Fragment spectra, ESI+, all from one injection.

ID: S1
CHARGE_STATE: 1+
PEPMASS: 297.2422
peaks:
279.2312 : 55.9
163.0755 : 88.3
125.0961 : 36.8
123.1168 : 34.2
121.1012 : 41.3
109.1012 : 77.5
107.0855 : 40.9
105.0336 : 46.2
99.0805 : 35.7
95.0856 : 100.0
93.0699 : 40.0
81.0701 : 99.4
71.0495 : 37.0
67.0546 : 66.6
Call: Composition C18H33O3+; not identified further. Confidence 1.00. Eluted at 3.3 min.
Peaks: 279.2312 = C18H31O2+ (loss of H2O) | 125.0961 = C8H13O+ | 123.1168 = C9H15+ | 121.1012 = C9H13+ | 109.1012 = C8H13+ | 107.0855 = C8H11+ | 105.0336 = C7H5O+ | 99.0805 = C6H11O+ | 95.0856 = C7H11+ | 93.0699 = C7H9+ | 81.0701 = C6H9+ | 71.0495 = C4H7O+ | 67.0546 = C5H7+

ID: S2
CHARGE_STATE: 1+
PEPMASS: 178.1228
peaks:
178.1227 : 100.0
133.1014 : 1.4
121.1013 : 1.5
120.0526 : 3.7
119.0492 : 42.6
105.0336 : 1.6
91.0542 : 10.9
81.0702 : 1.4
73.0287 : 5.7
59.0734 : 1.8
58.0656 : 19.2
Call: Composition C11H16NO+; not identified further. Confidence 1.00. Eluted at 3.3 min.
Peaks: 178.1227 = precursor | 119.0492 = C8H7O+ (loss of C3H9N) | 91.0542 = C7H7+ (loss of C4H9NO) | 58.0656 = C3H8N+
Chance of each structure for C11H16NO [M]+: (2-formylphenyl)methyl-trimethylazanium, C[N+](C)(C)Cc1ccccc1C=O 0.16 | trimethyl(phenacyl)azanium, C[N+](C)(C)CC(=O)c1ccccc1 0.09 | (3-formylphenyl)methyl-trimethylazanium, C[N+](C)(C)Cc1cccc(C=O)c1 0.06 | none of these 0.69

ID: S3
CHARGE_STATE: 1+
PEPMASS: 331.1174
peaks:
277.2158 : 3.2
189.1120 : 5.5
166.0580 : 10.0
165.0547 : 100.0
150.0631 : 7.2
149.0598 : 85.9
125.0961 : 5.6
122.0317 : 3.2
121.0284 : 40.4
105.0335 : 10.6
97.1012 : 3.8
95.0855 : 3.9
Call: C18H19O6+; most likely C18H18O6 as [M+H]+. No structure assigned. Class: Benzene and substituted derivatives. Confidence 0.98. Eluted at 3.3 min.
Peaks: 165.0547 = C9H9O3+ | 149.0598 = C9H9O2+ | 125.0961 = C8H13O+ | 121.0284 = C7H5O2+ | 105.0335 = C7H5O+
Chance of each structure for C18H18O6 [M+H]+: O=C(OCCOCCOC(=O)c1ccc(O)cc1)c1ccccc1 (in silico) 0.15 | O=C(OCCOCCOC(=O)c1ccccc1O)c1ccccc1 (in silico) 0.03 | none of these 0.82

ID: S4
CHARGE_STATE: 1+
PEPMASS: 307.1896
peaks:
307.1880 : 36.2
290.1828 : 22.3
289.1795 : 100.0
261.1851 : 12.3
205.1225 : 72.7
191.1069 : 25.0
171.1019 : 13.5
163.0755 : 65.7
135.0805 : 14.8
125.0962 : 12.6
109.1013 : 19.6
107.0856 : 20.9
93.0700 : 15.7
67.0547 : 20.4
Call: Composition C18H27O4+; not identified further. Confidence 1.00. Eluted at 3.4 min.
Peaks: 307.1880 = precursor | 289.1795 = C18H25O3+ (loss of H2O) | 261.1851 = C17H25O2+ (loss of CH2O2) | 205.1225 = C13H17O2+ | 191.1069 = C12H15O2+ | 171.1019 = C9H15O3+ | 163.0755 = C10H11O2+ | 135.0805 = C9H11O+ | 125.0962 = C8H13O+ | 109.1013 = C8H13+ | 107.0856 = C8H11+ | 93.0700 = C7H9+ | 67.0547 = C5H7+

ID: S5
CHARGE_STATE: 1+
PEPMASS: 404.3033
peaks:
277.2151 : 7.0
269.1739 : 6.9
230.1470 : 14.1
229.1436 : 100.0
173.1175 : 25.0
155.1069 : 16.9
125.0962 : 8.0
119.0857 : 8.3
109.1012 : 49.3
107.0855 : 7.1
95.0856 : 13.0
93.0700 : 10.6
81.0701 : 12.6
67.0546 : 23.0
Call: C21H42NO6+; most likely C21H38O6 as [M+NH4]+. No structure assigned. Confidence 0.98. Eluted at 3.4 min.
Peaks: 277.2151 = C18H29O2+ | 229.1436 = C12H21O4+ | 173.1175 = C9H17O3+ | 155.1069 = C9H15O2+ | 125.0962 = C8H13O+ | 119.0857 = C9H11+ | 109.1012 = C8H13+ | 107.0855 = C8H11+ | 95.0856 = C7H11+ | 93.0700 = C7H9+ | 81.0701 = C6H9+ | 67.0546 = C5H7+

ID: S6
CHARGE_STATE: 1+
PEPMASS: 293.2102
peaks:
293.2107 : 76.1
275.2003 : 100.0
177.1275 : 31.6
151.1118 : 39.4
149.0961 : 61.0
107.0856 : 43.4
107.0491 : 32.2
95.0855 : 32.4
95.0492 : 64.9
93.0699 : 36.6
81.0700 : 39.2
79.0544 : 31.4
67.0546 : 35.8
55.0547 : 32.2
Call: Composition C18H29O3+; not identified further. Class: Fatty Acyls. Confidence 1.00. Eluted at 3.4 min.
Peaks: 293.2107 = precursor | 275.2003 = C18H27O2+ (loss of H2O) | 177.1275 = C12H17O+ | 151.1118 = C10H15O+ | 149.0961 = C10H13O+ | 107.0856 = C8H11+ | 107.0491 = C7H7O+ | 95.0855 = C7H11+ | 95.0492 = C6H7O+ | 93.0699 = C7H9+ | 81.0700 = C6H9+ | 79.0544 = C6H7+ | 67.0546 = C5H7+ | 55.0547 = C4H7+

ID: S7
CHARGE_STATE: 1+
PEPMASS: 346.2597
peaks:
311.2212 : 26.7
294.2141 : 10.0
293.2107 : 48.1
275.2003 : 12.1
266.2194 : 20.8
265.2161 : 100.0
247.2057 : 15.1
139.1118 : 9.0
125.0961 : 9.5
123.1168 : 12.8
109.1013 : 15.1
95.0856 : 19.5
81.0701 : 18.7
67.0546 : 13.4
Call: C18H36NO5+; most likely C18H32O5 as [M+NH4]+. No structure assigned. Confidence 0.99. Eluted at 3.5 min.
Peaks: 311.2212 = C18H31O4+ (loss of H2O + NH3) | 293.2107 = C18H29O3+ (loss of 2 H2O + NH3) | 275.2003 = C18H27O2+ (loss of H9NO3) | 265.2161 = C17H29O2+ (loss of CH7NO3) | 247.2057 = C17H27O+ (loss of CH9NO4) | 139.1118 = C9H15O+ | 125.0961 = C8H13O+ | 123.1168 = C9H15+ | 109.1013 = C8H13+ | 95.0856 = C7H11+ | 81.0701 = C6H9+ | 67.0546 = C5H7+

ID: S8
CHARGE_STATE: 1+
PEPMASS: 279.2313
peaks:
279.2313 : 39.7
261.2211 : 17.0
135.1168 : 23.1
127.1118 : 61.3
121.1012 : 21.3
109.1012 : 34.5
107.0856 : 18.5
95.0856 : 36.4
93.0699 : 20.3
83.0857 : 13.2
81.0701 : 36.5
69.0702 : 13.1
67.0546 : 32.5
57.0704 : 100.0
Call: Composition C18H31O2+; not identified further. Confidence 1.00. Eluted at 3.5 min.
Peaks: 279.2313 = precursor | 261.2211 = C18H29O+ (loss of H2O) | 135.1168 = C10H15+ | 127.1118 = C8H15O+ | 121.1012 = C9H13+ | 109.1012 = C8H13+ | 107.0856 = C8H11+ | 95.0856 = C7H11+ | 93.0699 = C7H9+ | 83.0857 = C6H11+ | 81.0701 = C6H9+ | 69.0702 = C5H9+ | 67.0546 = C5H7+ | 57.0704 = C4H9+

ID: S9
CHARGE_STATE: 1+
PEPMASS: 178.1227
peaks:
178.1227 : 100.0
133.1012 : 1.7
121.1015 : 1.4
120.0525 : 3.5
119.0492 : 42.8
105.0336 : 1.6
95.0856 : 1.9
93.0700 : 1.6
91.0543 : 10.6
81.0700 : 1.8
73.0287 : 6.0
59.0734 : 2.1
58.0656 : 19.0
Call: Composition C11H16NO+; not identified further. Confidence 1.00. Eluted at 3.5 min.
Peaks: 178.1227 = precursor | 119.0492 = C8H7O+ (loss of C3H9N) | 95.0856 = C7H11+ (loss of C4H5NO) | 91.0543 = C7H7+ (loss of C4H9NO) | 81.0700 = C6H9+ (loss of C5H7NO) | 58.0656 = C3H8N+
Chance of each structure for C11H16NO [M]+: (2-formylphenyl)methyl-trimethylazanium, C[N+](C)(C)Cc1ccccc1C=O 0.16 | trimethyl(phenacyl)azanium, C[N+](C)(C)CC(=O)c1ccccc1 0.09 | (3-formylphenyl)methyl-trimethylazanium, C[N+](C)(C)Cc1cccc(C=O)c1 0.06 | none of these 0.69

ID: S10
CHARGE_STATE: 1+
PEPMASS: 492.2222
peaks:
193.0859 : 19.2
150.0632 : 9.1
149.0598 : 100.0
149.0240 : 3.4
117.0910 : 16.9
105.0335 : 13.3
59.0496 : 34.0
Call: C25H34NO9+; most likely C25H30O9 as [M+NH4]+. No structure assigned. Class: Benzene and substituted derivatives. Confidence 0.97. Eluted at 3.6 min.
Peaks: 193.0859 = C11H13O3+ | 149.0598 = C9H9O2+ | 117.0910 = C6H13O2+ | 105.0335 = C7H5O+ | 59.0496 = C3H7O+

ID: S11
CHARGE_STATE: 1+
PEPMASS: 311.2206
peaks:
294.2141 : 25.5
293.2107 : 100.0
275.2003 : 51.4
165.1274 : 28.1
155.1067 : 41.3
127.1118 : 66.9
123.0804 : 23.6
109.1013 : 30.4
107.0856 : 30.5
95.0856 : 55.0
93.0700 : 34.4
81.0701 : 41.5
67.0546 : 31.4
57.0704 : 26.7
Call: Composition C18H31O4+; not identified further. Confidence 1.00. Eluted at 3.6 min.
Peaks: 293.2107 = C18H29O3+ (loss of H2O) | 275.2003 = C18H27O2+ (loss of 2 H2O) | 165.1274 = C11H17O+ | 155.1067 = C9H15O2+ | 127.1118 = C8H15O+ | 123.0804 = C8H11O+ | 109.1013 = C8H13+ | 107.0856 = C8H11+ | 95.0856 = C7H11+ | 93.0700 = C7H9+ | 81.0701 = C6H9+ | 67.0546 = C5H7+ | 57.0704 = C4H9+

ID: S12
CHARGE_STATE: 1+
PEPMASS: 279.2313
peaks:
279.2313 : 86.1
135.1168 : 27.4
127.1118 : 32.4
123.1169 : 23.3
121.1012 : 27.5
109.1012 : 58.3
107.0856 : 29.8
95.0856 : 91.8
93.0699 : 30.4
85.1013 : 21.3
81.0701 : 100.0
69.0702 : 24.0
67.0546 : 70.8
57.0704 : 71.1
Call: Composition C18H31O2+; not identified further. Class: Fatty Acyls. Confidence 1.00. Eluted at 3.7 min.
Peaks: 279.2313 = precursor | 135.1168 = C10H15+ | 127.1118 = C8H15O+ | 123.1169 = C9H15+ | 121.1012 = C9H13+ | 109.1012 = C8H13+ | 107.0856 = C8H11+ | 95.0856 = C7H11+ | 93.0699 = C7H9+ | 85.1013 = C6H13+ | 81.0701 = C6H9+ | 69.0702 = C5H9+ | 67.0546 = C5H7+ | 57.0704 = C4H9+

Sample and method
Species: Homo sapiens
Mass spectrometer: Q Exactive
Extract: ethanol-water (9:1)
Material: oral cavity swab
Time: day 0
Method: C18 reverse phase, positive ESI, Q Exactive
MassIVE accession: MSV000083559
